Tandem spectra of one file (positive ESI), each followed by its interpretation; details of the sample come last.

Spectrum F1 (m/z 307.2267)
307.228 14% precursor / 275.200 20% / 177.127 91% C12H17O+ / 161.096 25% / 159.117 25% C12H15+ / 151.111 16% C10H15O+ / 149.096 13% C10H13O+ / 147.117 13% C11H15+ / 135.080 15% C9H11O+ / 133.101 33% C10H13+ / 131.086 15% C10H11+ / 121.101 15% C9H13+ / 119.086 25% C9H11+ / 117.070 17% C9H9+ / 109.101 19% C8H13+ / 107.086 21% C8H11+ / 105.070 28% C8H9+ / 99.081 74% C6H11O+ / 97.065 26% C6H9O+ / 95.086 34% C7H11+ / 93.070 30% C7H9+ / 91.055 27% C7H7+ / 81.070 42% C6H9+ / 79.055 25% C6H7+ / 71.086 100% C5H11+ / 69.070 21% C5H9+ / 67.055 31% C5H7+ / 55.055 15% C4H7+
-> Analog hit: FA 18:3;O | [M+H]+ | delta +12.0000 | +C. So [M+H]+ of C19H30O3. The scaffold is a hypothesis. RT 628 s.

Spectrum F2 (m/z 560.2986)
361.274 64% C23H37O3+ / 203.179 23% C15H23+ / 157.101 9% C12H13+ / 147.117 13% C11H15+ / 145.101 9% C11H13+ / 135.117 8% C10H15+ / 133.101 25% C10H13+ / 131.086 17% C10H11+ / 129.055 24% C6H9O3+ / 121.101 20% C9H13+ / 119.086 43% C9H11+ / 117.070 13% C9H9+ / 109.102 14% C8H13+ / 107.086 22% C8H11+ / 105.070 30% C8H9+ / 102.055 100% C4H8NO2+ / 97.065 11% C6H9O+ / 95.086 43% C7H11+ / 93.070 44% C7H9+ / 91.055 47% C7H7+ / 83.086 8% C6H11+ / 81.070 49% C6H9+ / 79.055 41% C6H7+ / 69.071 23% C5H9+ / 67.055 54% C5H7+ / 57.034 16% C3H5O+ / 56.050 32% C3H6N+ / 55.055 14% C4H7+
-> Likely formula C27H46NO9P ([M+H]+, ion C27H47NO9P+). Likely class: Glycerophospholipids. Estimated probability 0.94. RT 632 s.

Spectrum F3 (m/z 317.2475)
317.247 87% precursor / 285.221 54% C20H29O+ loss of CH4O / 267.211 33% C20H27+ loss of CH6O2 / 243.211 46% C18H27+ loss of C3H6O2 / 201.128 34% C14H17O+ / 187.112 33% C13H15O+ / 183.117 50% / 173.132 31% C13H17+ / 171.117 31% C13H15+ / 169.101 69% C13H13+ / 159.117 41% C12H15+ / 145.101 68% C11H13+ / 141.070 35% C11H9+ / 133.101 44% C10H13+ / 131.086 91% C10H11+ / 129.070 49% C10H9+ / 121.101 29% C9H13+ / 119.086 54% C9H11+ / 117.070 61% C9H9+ / 107.086 29% C8H11+ / 105.070 74% C8H9+ / 95.086 49% C7H11+ / 93.070 44% C7H9+ / 91.055 100% C7H7+ / 81.070 57% C6H9+ / 79.055 30% C6H7+ / 69.070 34% C5H9+ / 67.055 55% C5H7+
-> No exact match. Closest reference: FA 20:4;O ([M+H-H2O]+ 303.2319), shifted by +14.0157 (+CH2). That gives C21H33O2+. Likely change: one more CH2 (methylated form or homolog). RT 630 s.

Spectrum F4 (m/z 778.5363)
778.539 3% precursor / 719.463 9% C39H69NaO8P+ loss of C3H9N / 595.470 49% / 573.488 14% / 184.074 5% / 146.982 100% C2H5NaO4P+ / 121.101 4% / 109.102 4% C8H13+ / 107.086 4% / 95.086 10% C7H11+ / 93.070 7% C7H9+ / 86.097 50% C5H12N+ / 85.102 4% / 83.086 3% / 81.071 10% C6H9+ / 79.055 5% C6H7+ / 71.086 6% C5H11+ / 71.074 6% / 69.071 4% / 67.055 8% C5H7+ / 57.071 8% C4H9+
-> Likely formula C42H78NO8P ([M+Na]+, ion C42H78NNaO8P+). Likely class: Glycerophospholipids. Estimated probability 0.92. RT 634 s.

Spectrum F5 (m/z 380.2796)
363.310 5% / 195.123 17% / 177.112 5% / 151.097 5% C6H15O4+ / 133.086 31% / 107.071 6% C4H11O3+ / 99.117 3% / 89.060 100% / 85.102 18% C6H13+ / 83.086 4% / 73.066 4% C4H9O+ / 71.086 29% C5H11+ / 57.071 31% C4H9+
-> The ion is C22H38NO4+. Estimated probability 0.98. RT 631 s.

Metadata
Organism: Saccharina latissima
MS platform: Q Exactive HF
Preparation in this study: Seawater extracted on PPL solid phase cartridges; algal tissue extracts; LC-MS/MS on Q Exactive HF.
Setting: kelp forest site 1
Material: algal tissue extract
Title: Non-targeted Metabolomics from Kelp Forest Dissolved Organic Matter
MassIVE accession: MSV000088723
